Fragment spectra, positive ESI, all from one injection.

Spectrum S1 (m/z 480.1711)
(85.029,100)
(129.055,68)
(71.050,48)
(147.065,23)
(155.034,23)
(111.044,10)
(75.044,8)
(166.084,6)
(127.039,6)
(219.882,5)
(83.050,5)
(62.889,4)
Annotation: Ion C19H30NO13+, likely [M+NH4]+ of C19H26O13; structure open. Class: Organooxygen compounds. Estimated probability 0.99. Retention 2.0 min.

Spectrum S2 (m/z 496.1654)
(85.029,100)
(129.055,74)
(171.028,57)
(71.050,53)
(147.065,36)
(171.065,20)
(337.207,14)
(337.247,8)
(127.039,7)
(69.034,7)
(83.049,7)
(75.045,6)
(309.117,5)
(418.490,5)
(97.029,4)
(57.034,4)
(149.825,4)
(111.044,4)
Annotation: Fragments: 171.028 C7H7O5+, 129.055 C6H9O3+, 85.029 C4H5O2+. The ion is C19H30NO14+. Estimated probability 1.00. Retention 2.7 min.

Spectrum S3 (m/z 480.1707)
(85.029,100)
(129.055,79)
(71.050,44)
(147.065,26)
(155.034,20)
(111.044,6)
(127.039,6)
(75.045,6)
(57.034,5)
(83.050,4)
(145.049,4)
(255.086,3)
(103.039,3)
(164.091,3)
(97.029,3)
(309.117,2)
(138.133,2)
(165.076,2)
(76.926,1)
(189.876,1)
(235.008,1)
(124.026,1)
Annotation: Fragments: 129.055 C6H9O3+, 85.029 C4H5O2+. Ion C19H30NO13+, likely [M+NH4]+ of C19H26O13; structure open. Estimated probability 1.00. Retention 3.0 min.

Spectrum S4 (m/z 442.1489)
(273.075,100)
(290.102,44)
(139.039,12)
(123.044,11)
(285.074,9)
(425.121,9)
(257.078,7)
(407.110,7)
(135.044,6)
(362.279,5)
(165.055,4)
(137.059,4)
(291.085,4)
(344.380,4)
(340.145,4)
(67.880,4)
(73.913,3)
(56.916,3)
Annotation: Peaks explained: 290.102 C15H16NO5+, 273.075 C15H13O5+. The ion is C23H24NO8+. Estimated probability 0.99. Retention 3.4 min.

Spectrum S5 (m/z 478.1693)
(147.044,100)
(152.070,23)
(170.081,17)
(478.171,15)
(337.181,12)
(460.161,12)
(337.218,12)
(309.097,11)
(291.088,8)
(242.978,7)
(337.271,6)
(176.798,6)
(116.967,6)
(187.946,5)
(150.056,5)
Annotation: Fragments: 152.070 C8H10NO2+, 147.044 C9H7O2+. Ion C23H28NO10+, likely [M+H]+ of C23H27NO10; structure open. Estimated probability 0.91. Retention 3.4 min.

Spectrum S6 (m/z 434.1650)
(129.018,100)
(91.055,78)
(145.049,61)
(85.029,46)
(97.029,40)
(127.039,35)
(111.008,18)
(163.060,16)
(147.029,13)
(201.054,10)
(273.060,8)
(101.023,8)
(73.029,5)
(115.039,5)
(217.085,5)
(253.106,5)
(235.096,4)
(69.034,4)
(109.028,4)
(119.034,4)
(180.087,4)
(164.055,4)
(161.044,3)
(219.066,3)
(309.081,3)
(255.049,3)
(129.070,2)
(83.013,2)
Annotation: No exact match. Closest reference: Benzyl gentiobioside, OCC1OC(OCC2OC(OCc3ccccc3)C(O)C(O)C2O)C(O)C(O)C1O ([M+NH4]+ 450.1970), shifted by -16.0313 (-CH4). Likely C18H24O11, observed as [M+NH4]+. The scaffold is a hypothesis. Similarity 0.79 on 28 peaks. Retention 4.0 min.

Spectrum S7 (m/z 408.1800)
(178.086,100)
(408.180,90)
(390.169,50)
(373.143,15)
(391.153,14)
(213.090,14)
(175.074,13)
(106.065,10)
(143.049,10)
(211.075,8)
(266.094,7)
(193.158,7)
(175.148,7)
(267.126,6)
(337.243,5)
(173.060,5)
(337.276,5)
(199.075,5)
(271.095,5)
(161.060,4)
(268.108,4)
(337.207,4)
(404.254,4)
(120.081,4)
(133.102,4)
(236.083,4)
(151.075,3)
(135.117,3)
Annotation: Ion C24H26NO5+, likely [M+H]+ of C24H25NO5; structure open. Class: Isoquinolines and derivatives. Estimated probability 0.97. Retention 4.2 min.
Chance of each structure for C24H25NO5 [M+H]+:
- COc1cc2c(cc1O)C(Cc1ccc(Oc3cc(CO)ccc3O)cc1)NCC2 (in silico) (21%)
- not listed (79%)

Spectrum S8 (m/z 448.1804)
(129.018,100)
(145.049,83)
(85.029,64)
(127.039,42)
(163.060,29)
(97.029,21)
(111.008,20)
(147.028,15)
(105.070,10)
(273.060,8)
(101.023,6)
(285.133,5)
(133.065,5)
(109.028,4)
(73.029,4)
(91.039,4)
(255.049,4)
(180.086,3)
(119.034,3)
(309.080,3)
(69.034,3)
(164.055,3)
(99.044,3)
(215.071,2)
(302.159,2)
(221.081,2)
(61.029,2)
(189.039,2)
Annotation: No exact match. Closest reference: Glucopyranoside, 2-phenylethyl 2-O-beta-D-xylopyranosyl-, OCC1OC(OCCc2ccccc2)C(OC2OCC(O)C(O)C2O)C(O)C1O ([M+NH4]+ 434.2021), shifted by +13.9793 (+O -H2). Likely C19H26O11, observed as [M+NH4]+. Reads as CH2 oxidized to a carbonyl. The formula is firmer than the structure. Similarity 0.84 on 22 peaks. Retention 4.4 min.

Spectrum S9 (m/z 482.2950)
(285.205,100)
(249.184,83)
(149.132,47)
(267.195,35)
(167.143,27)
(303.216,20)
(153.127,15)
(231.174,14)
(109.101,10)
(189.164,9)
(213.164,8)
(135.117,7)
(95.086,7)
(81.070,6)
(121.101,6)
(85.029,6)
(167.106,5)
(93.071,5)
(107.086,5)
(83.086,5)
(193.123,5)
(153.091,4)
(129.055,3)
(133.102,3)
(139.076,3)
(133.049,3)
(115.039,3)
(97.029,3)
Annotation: Ion C22H44NO10+, likely [M+NH4]+ of C22H40O10; structure open. Estimated probability 0.99. Retention 4.6 min.

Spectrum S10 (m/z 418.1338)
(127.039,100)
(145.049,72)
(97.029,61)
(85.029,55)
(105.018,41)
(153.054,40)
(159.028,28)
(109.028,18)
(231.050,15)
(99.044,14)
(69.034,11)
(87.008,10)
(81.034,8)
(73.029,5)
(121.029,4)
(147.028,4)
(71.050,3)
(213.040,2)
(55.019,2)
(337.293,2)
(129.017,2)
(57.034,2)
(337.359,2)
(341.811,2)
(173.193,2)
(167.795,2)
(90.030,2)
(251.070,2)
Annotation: The ion is C17H24NO11+. Class: Organooxygen compounds. Estimated probability 1.00. Retention 4.7 min.

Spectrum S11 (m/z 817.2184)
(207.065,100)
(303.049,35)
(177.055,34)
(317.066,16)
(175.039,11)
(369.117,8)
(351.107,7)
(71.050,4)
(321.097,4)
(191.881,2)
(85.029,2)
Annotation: Main product ions: 207.065 C11H11O4+, 177.055 C10H9O3+. The ion is C38H41O20+. Class: Flavonoids. Estimated probability 1.00. Retention 4.8 min.

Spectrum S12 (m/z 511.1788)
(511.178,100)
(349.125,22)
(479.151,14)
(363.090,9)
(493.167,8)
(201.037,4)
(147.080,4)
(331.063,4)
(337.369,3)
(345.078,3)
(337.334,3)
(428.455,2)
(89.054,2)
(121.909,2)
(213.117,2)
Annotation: Ion C22H24FN10O2S+; neutral C22H23FN10O2S, RDBE 16; structure open. Retention 4.9 min.

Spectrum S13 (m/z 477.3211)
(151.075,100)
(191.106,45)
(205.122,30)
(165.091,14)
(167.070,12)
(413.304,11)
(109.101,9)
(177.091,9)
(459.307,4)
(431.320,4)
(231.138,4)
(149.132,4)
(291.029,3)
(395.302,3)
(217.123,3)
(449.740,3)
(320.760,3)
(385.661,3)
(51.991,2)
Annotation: Assigned ions: 205.122 C13H17O2+, 191.106 C12H15O2+, 167.070 C9H11O3+, 165.091 C10H13O2+, 151.075 C9H11O2+, 109.101 C8H13+. The ion is C28H45O6+. Estimated probability 0.96. Retention 5.2 min.

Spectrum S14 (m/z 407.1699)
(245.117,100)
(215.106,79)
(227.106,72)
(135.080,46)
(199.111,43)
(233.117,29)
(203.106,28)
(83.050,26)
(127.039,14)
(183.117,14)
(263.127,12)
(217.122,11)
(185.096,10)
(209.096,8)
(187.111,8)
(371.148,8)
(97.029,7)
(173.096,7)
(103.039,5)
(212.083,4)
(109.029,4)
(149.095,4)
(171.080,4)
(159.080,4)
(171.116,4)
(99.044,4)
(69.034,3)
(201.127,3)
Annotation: The ion is C21H27O8+. Class: Prenol lipids. Estimated probability 0.98. Retention 5.2 min.
Chance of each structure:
- CC(C=CC1(O)C(C)=CC(=O)CC1(C)COC(=O)CC(C)(O)CC(=O)O)=CC(=O)O as [M+H-H2O]+ (5%)
- CC(C=CC1(O)C(C)=CC(=O)CC1(C)COC(=O)CC(C)=CC(=O)O)=CC(=O)O as [M+H]+ (in silico) (4%)
- CC(C=CC1(O)C(C)=CC(=O)CC1(C)CO)=CC(=O)OC(C)(CC(=O)O)CC(=O)O as [M+H-H2O]+ (4%)
- not listed (87%)

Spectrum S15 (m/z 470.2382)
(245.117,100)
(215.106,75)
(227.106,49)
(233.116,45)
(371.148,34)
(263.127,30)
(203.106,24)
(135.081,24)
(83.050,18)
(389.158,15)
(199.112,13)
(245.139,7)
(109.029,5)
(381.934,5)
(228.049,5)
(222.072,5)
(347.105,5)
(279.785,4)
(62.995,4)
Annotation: Ion C23H36NO9+, likely [M+NH4]+ of C23H32O9; structure open. Class: Prenol lipids. Estimated probability 0.98. Retention 5.2 min.

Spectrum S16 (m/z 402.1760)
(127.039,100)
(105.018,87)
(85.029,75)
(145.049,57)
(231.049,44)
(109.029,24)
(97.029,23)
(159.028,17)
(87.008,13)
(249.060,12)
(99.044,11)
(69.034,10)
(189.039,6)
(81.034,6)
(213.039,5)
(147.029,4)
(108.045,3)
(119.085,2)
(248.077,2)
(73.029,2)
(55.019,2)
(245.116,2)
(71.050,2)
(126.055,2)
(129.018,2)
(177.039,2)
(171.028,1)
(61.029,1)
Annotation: Fragments: 127.039 C6H7O3+, 105.018 C3H5O4+, 85.029 C4H5O2+. Ion C18H28NO9+, likely [M+NH4]+ of C18H24O9; structure open. Estimated probability 1.00. Retention 5.3 min.
Chance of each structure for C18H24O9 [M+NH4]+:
- O=C(O)CC(=O)OCC1OC(OCCCc2ccccc2)C(O)C(O)C1O (in silico) (18%)
- not listed (82%)

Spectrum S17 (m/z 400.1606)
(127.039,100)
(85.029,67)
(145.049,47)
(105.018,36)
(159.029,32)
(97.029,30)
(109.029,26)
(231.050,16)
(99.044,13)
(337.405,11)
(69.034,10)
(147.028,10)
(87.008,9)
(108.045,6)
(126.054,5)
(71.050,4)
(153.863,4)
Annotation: Main product ions: 127.039 C6H7O3+, 85.029 C4H5O2+. Ion C18H26NO9+, likely [M+NH4]+ of C18H22O9; structure open. Class: Organooxygen compounds. Estimated probability 0.99. Retention 5.5 min.
Chance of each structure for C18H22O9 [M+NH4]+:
- C=CCc1ccc(OC2OC(COC(=O)CC(=O)O)C(O)C(O)C2O)cc1 (in silico) (18%)
- not listed (82%)

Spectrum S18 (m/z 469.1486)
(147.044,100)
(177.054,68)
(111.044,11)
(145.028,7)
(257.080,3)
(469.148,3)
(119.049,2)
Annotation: The ion is C25H25O9+. Class: Cinnamic acids and derivatives. Estimated probability 0.99. Retention 7.3 min.

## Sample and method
Species: Cinnamomum verum
Mass spectrometer: Orbitrap Fusion
Study design: Survey of n-butanol extracts of many plant species and tissues (leaf, stem, flower) collected from a botanical garden, analysed by LC-MS/MS for plant peptides and metabolites. Each species and tissue is mostly a single extract, so the design does not support matched comparisons.
Material: stem
Setting: botanical garden, adult live plants
Dataset: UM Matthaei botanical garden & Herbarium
